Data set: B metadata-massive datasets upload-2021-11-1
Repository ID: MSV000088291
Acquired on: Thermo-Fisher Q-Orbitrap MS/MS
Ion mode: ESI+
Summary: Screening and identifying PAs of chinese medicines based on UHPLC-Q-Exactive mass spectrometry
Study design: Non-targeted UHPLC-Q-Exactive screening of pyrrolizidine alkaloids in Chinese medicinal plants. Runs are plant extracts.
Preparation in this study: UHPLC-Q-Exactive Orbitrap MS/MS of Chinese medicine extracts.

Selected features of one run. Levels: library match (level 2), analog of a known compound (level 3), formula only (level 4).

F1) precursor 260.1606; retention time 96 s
DOMINANT, 25-100% at m/z 69.0706 [C5H9+]; 72.0815 [C4H10N+]; 86.0971 [C5H12N+].
INTERMEDIATE, 5-25% at m/z 55.0551 [C4H7+]; 56.9656; 57.0577; 84.0452 [C4H6NO+]; 143.1182 [C7H15N2O+]; 190.9533.
Annotation: C11H22N3O4+; most likely C11H21N3O4 as [M+H]+. No structure assigned.

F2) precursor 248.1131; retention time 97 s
DOMINANT, 25-100% at m/z 69.0343 [C4H5O+]; 70.0659 [C4H8N+]; 84.0814 [C5H10N+]; 86.0607 [C4H8NO+]; 97.0290 [C5H5O2+]; 98.0607 [C5H8NO+].
INTERMEDIATE, 5-25% at m/z 53.0391 [C4H5+]; 55.0546 [C4H7+]; 72.0811 [C4H10N+]; 81.0339 [C5H5O+]; 84.0446 [C4H6NO+]; 130.0654 [C9H8N+]; 132.0448 [C8H6NO+]; 182.0815 [C9H12NO3+]; 194.0818 [C10H12NO3+]; 212.0931 [C10H14NO4+].
MINOR, 0-5% at m/z 86.0968 [C5H12N+]; 158.0605 [C10H8NO+]; 182.0163; 202.1072 [C9H16NO4+].
Annotation: C10H18NO6+; most likely C10H17NO6 as [M+H]+. No structure assigned.

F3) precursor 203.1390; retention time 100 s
DOMINANT, 25-100% at m/z 69.0707 [C5H9+]; 86.0971 [C5H12N+].
INTERMEDIATE, 5-25% at m/z 97.0082.
Annotation: C9H19N2O3+; most likely C9H18N2O3 as [M+H]+. No structure assigned. Class: Carboxylic acids and derivatives.
Structure candidates for C9H18N2O3 [M+H]+, most likely first: 8% Leu-ala, CC(C)CC(N)C(=O)NC(C)C(=O)O; 5% Ala-Ile, CCC(C)C(NC(=O)C(C)N)C(=O)O; 3% H-ile-ala-oh, CCC(C)C(N)C(=O)NC(C)C(=O)O; 84% something else

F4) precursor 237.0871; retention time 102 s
DOMINANT, 25-100% at m/z 128.0498 [C9H6N+]; 146.0603 [C9H8NO+].
INTERMEDIATE, 5-25% at m/z 70.0659 [C4H8N+]; 74.0244 [C2H4NO2+]; 91.0549 [C7H7+]; 118.0654 [C8H8N+]; 147.0640.
MINOR, 0-5% at m/z 56.9652.
Annotation: C11H13N2O4+; most likely C11H12N2O4 as [M+H]+. No structure assigned.
Structure candidates for C11H12N2O4 [M+H]+, most likely first: 35% 3-(3-hydroxy-2-oxo-2,3-dihydro-1H-indol-3-yl)-alanine, NC(CC1(O)C(=O)Nc2ccccc21)C(=O)O; 9% O=C(O)C1CC2c3ccccc3N(O)C2(O)N1; 5% O=C(O)C1CC2(O)c3cccc(O)c3NC2N1; 5% 2-amino-3-[(3S)-3-hydroperoxyindol-3-yl]propanoic acid, NC(CC1(OO)C=Nc2ccccc21)C(=O)O; 5% 2-amino-3-(1-hydroxy-2-oxo-3H-indol-3-yl)propanoic acid, NC(CC1C(=O)N(O)c2ccccc21)C(=O)O; 41% something else

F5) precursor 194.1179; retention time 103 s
DOMINANT, 25-100% at m/z 58.0659; 107.0497 [C7H7O+]; 109.9591; 130.0655; 135.0443 [C8H7O2+]; 163.0392; 194.1177 [C11H16NO2+ precursor].
INTERMEDIATE, 5-25% at m/z 53.0391 [C4H5+]; 67.0545 [C5H7+]; 69.0703 [C5H9+]; 79.0545 [C6H7+]; 81.0704 [C6H9+]; 82.9338; 89.0600; 91.0549 [C7H7+]; 93.0705 [C7H9+]; 95.0495 [C6H7O+]; 95.0858 [C7H11+]; 105.0703 [C8H9+]; 107.0856 [C8H11+]; 108.9612; 171.0266.
Annotation: Composition C11H16NO2+; not identified further.

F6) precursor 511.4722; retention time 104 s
DOMINANT, 25-100% at m/z 55.0551 [C4H7+]; 57.0707 [C4H9+]; 71.0863 [C5H11+]; 101.0603 [C5H9O2+].
INTERMEDIATE, 5-25% at m/z 53.0027 [C3HO+]; 83.0497 [C5H7O+]; 85.1013 [C6H13+]; 111.0446 [C6H7O2+]; 129.0547 [C6H9O3+].
MINOR, 0-5% at m/z 106.8627; 134.8243; 251.1902.
Annotation: Composition C32H63O4+; not identified further. Class: Fatty Acyls.

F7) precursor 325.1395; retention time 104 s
DOMINANT, 25-100% at m/z 118.0657 [C8H8N+]; 133.0764 [C8H9N2+]; 145.0762 [C9H9N2+]; 163.0868 [C9H11N2O+].
INTERMEDIATE, 5-25% at m/z 55.0550 [C4H7+]; 81.0703 [C6H9+]; 91.0548 [C7H7+]; 325.1402 [C15H21N2O6+ precursor].
MINOR, 0-5% at m/z 67.0547 [C5H7+]; 69.0704 [C5H9+]; 92.0500 [C6H6N+]; 117.0576.
Annotation: C15H21N2O6+; most likely C15H20N2O6 as [M+H]+. No structure assigned. Class: Organooxygen compounds.
Structure candidates for C15H20N2O6 [M+H]+, most likely first: 14% Cc1ccc2nc(COC3OC(CO)C(O)C(O)C3O)[nH]c2c1 (in silico); 86% something else

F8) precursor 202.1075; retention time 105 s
DOMINANT, 25-100% at m/z 55.0551 [C4H7+]; 82.0658 [C5H8N+]; 86.0972 [C5H12N+]; 128.0710 [C6H10NO2+].
INTERMEDIATE, 5-25% at m/z 55.9348; 67.0545 [C5H7+]; 69.0706 [C5H9+]; 72.9376; 79.0545 [C6H7+]; 91.0546 [C7H7+]; 95.0858 [C7H11+]; 97.0077; 124.0763 [C7H10NO+]; 156.1026 [C8H14NO2+].
MINOR, 0-5% at m/z 70.0655 [C4H8N+]; 81.0702 [C6H9+]; 202.1077 [C9H16NO4+ precursor].
Annotation: Composition C9H16NO4+; not identified further. Class: Carboxylic acids and derivatives.

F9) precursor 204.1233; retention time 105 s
DOMINANT, 25-100% at m/z 69.0707 [C5H9+]; 86.0972 [C5H12N+]; 97.0077; 98.0969 [C6H12N+]; 149.0236; 158.1178 [C8H16NO2+].
INTERMEDIATE, 5-25% at m/z 55.0549 [C4H7+]; 55.9350; 65.0389 [C5H5+]; 67.0546 [C5H7+]; 70.0656 [C4H8N+]; 79.0548 [C6H7+]; 87.0999; 105.0702 [C8H9+]; 116.1072 [C6H14NO+]; 116.9665; 121.0285; 181.0113; 188.1076.
MINOR, 0-5% at m/z 91.0547 [C7H7+]; 121.0397; 171.0264.
Annotation: Composition C9H18NO4+; not identified further. Class: Carboxylic acids and derivatives.

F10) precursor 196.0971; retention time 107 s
DOMINANT, 25-100% at m/z 53.0395 [C4H5+]; 72.9378; 90.9484; 91.0549 [C7H7+]; 93.0707 [C7H9+]; 95.0497 [C6H7O+]; 103.0546 [C8H7+]; 121.0651 [C8H9O+].
INTERMEDIATE, 5-25% at m/z 55.0549 [C4H7+]; 65.0389 [C5H5+]; 67.0546 [C5H7+]; 67.9352; 79.0544 [C6H7+]; 81.0699 [C6H9+]; 95.0859 [C7H11+]; 105.0448; 109.9589; 113.9640; 131.9743; 163.0395.
MINOR, 0-5% at m/z 51.9405; 77.0392 [C6H5+].
Annotation: Composition C10H14NO3+; not identified further.

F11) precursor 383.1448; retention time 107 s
DOMINANT, 25-100% at m/z 130.0654 [C9H8N+].
INTERMEDIATE, 5-25% at m/z 69.0338 [C4H5O+]; 85.0290 [C4H5O2+]; 91.0544 [C7H7+]; 103.0545 [C8H7+]; 115.0545 [C9H7+]; 117.0577 [C8H7N+•]; 118.0656 [C8H8N+]; 132.0446 [C8H6NO+]; 143.0730; 144.0808 [C10H10N+]; 145.0760 [C9H9N2+]; 146.0602 [C9H8NO+]; 154.0655 [C11H8N+]; 157.0761 [C10H9N2+]; 158.0605 [C10H8NO+]; 169.0761 [C11H9N2+]; 175.0872 [C10H11N2O+]; 181.0761 [C12H9N2+]; 200.0710 [C12H10NO2+]; 203.0815 [C11H11N2O2+]; 217.0972 [C12H13N2O2+].
Annotation: C17H23N2O8+; most likely C17H22N2O8 as [M+H]+. No structure assigned.
Structure candidates for C17H22N2O8 [M+H]+, most likely first: 7% NC(C(=O)O)C(O)c1cn(C2OC(CO)C(O)C(O)C2O)c2ccccc12 (in silico); 4% O=C(O)C(Cc1c[nH]c2ccccc12)NC(=O)C(O)C(O)C(O)C(O)CO; 3% NC(Cc1c(C2(O)OC(CO)C(O)C(O)C2O)[nH]c2ccccc12)C(=O)O; 86% something else

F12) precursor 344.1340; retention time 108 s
DOMINANT, 25-100% at m/z 91.0548 [C7H7+]; 119.0494 [C8H7O+]; 136.0759.
INTERMEDIATE, 5-25% at m/z 57.0703 [C4H9+]; 85.0289 [C4H5O2+]; 95.0495 [C6H7O+]; 182.0822 [C9H12NO3+].
MINOR, 0-5% at m/z 53.0392 [C4H5+]; 61.0289 [C2H5O2+]; 69.0339 [C4H5O+].
Annotation: Composition C15H22NO8+; not identified further.

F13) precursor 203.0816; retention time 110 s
DOMINANT, 25-100% at m/z 130.0653 [C9H8N+]; 157.0762 [C10H9N2+].
INTERMEDIATE, 5-25% at m/z 97.0077.
MINOR, 0-5% at m/z 84.9598; 86.0965; 203.0815 [C11H11N2O2+ precursor].
Annotation: Composition C11H11N2O2+; not identified further.

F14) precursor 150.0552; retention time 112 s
DOMINANT, 25-100% at m/z 65.0394 [C5H5+]; 67.0550 [C5H7+]; 79.0544 [C6H7+]; 94.0657 [C6H8N+]; 105.0038; 118.0355; 121.0288 [C7H5O2+]; 123.0138; 150.0549 [C8H8NO2+ precursor].
INTERMEDIATE, 5-25% at m/z 53.0390 [C4H5+]; 81.0701; 86.9929; 91.0544 [C7H7+]; 93.0701; 95.0493 [C6H7O+]; 97.0079; 100.0245; 105.0702; 106.0656 [C7H8N+]; 122.0603 [C7H8NO+]; 128.0194; 146.0299.
Annotation: Composition C8H8NO2+; not identified further.

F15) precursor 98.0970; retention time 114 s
DOMINANT, 25-100% at m/z 57.0708 [C4H9+].
INTERMEDIATE, 5-25% at m/z 53.0027; 53.0390 [C4H5+]; 55.0551 [C4H7+]; 56.9652; 79.0550; 81.0707 [C6H9+].
Annotation: Composition C6H12N+; not identified further.

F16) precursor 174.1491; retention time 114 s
DOMINANT, 25-100% at m/z 58.0659 [C3H8N+]; 59.0733; 60.0816 [C3H10N+]; 97.0082; 174.1493 [C9H20NO2+ precursor].
INTERMEDIATE, 5-25% at m/z 55.0548 [C4H7+]; 67.0547 [C5H7+]; 69.0704 [C5H9+]; 73.0651 [C4H9O+]; 79.0546 [C6H7+]; 81.0702 [C6H9+]; 91.0545 [C7H7+]; 92.9007; 105.0702; 133.0090.
MINOR, 0-5% at m/z 56.9653; 87.0443 [C4H7O2+]; 93.0702 [C7H9+]; 122.0202; 149.9815.
Annotation: Composition C9H20NO2+; not identified further. Class: Carboxylic acids and derivatives.

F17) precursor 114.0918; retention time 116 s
DOMINANT, 25-100% at m/z 55.0551 [C4H7+]; 69.0706 [C5H9+]; 71.0299; 73.0655 [C4H9O+]; 91.0580; 114.0918 [C6H12NO+ precursor].
INTERMEDIATE, 5-25% at m/z 53.0026 [C3HO+]; 60.0448 [C2H6NO+]; 61.0110; 62.9901; 67.0550 [C5H7+]; 68.0500 [C4H6N+]; 70.0655 [C4H8N+]; 72.0811 [C4H10N+]; 72.9376; 73.0470; 79.0213; 79.0544 [C6H7+]; 80.0350; 96.0811 [C6H10N+]; 97.0649 [C6H9O+].
MINOR, 0-5% at m/z 55.0184 [C3H3O+].
Annotation: Composition C6H12NO+; not identified further.

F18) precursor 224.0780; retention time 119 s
DOMINANT, 25-100% at m/z 153.0408 [C5H5N4O2+]; 178.0726 [C7H8N5O+]; 179.0566 [C7H7N4O2+].
INTERMEDIATE, 5-25% at m/z 55.0299; 56.9431; 72.9379; 90.9484; 91.0542; 110.0353 [C4H4N3O+]; 113.9640; 128.0458 [C4H6N3O2+]; 131.9744; 135.0303 [C5H3N4O+]; 149.0234; 152.0456 [C6H6N3O2+].
MINOR, 0-5% at m/z 93.0089; 93.0706; 179.0750.
Annotation: Tentative: N2-Carboxyethyl-guanine (C8H9N5O3, [M+H]+), n1c[nH]c2nc(NCCC(=O)O)[nH]c(=O)c12, or a close isomer. Compound class: Organic acids and derivatives.

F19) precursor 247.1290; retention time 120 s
DOMINANT, 25-100% at m/z 59.0500 [C3H7O+]; 84.0450 [C4H6NO+]; 101.0602 [C5H9O2+].
INTERMEDIATE, 5-25% at m/z 55.0547 [C4H7+]; 56.0499 [C3H6N+]; 67.0546 [C5H7+]; 69.0339 [C4H5O+]; 70.0654 [C4H8N+]; 86.0601 [C4H8NO+]; 91.0544 [C7H7+]; 95.0494 [C6H7O+]; 97.0080; 118.0865 [C5H12NO2+]; 124.0758 [C7H10NO+]; 130.0497 [C5H8NO3+]; 152.0708 [C8H10NO2+]; 186.9483; 196.9316; 224.9279.
MINOR, 0-5% at m/z 102.0637; 105.0698 [C8H9+]; 214.9425.
Annotation: Composition C10H19N2O5+; not identified further. Class: Carboxylic acids and derivatives.

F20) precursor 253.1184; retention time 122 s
DOMINANT, 25-100% at m/z 55.0547 [C4H7+]; 67.0547 [C5H7+]; 81.0701 [C6H9+]; 91.0549 [C7H7+]; 95.0495 [C6H7O+]; 103.0547 [C8H7+]; 119.0493 [C8H7O+]; 120.0813 [C8H10N+]; 123.0443 [C7H7O2+]; 136.0760 [C8H10NO+]; 165.0549 [C9H9O3+].
INTERMEDIATE, 5-25% at m/z 53.0392 [C4H5+]; 79.0546 [C6H7+]; 83.0864 [C6H11+]; 92.0583; 93.0703 [C7H9+]; 95.0858 [C7H11+]; 97.0083; 109.1010 [C8H13+]; 118.0886; 121.0768 [C7H9N2+]; 182.0826 [C9H12NO3+].
Annotation: C12H17N2O4+; most likely C12H16N2O4 as [M+H]+. No structure assigned.
Structure candidates for C12H16N2O4 [M+H]+, most likely first: 44% CC(N)C(=O)NC(Cc1ccc(O)cc1)C(=O)O; 5% H-Beta-Ala-Tyr-OH, NCCC(=O)NC(Cc1ccc(O)cc1)C(=O)O; 51% something else
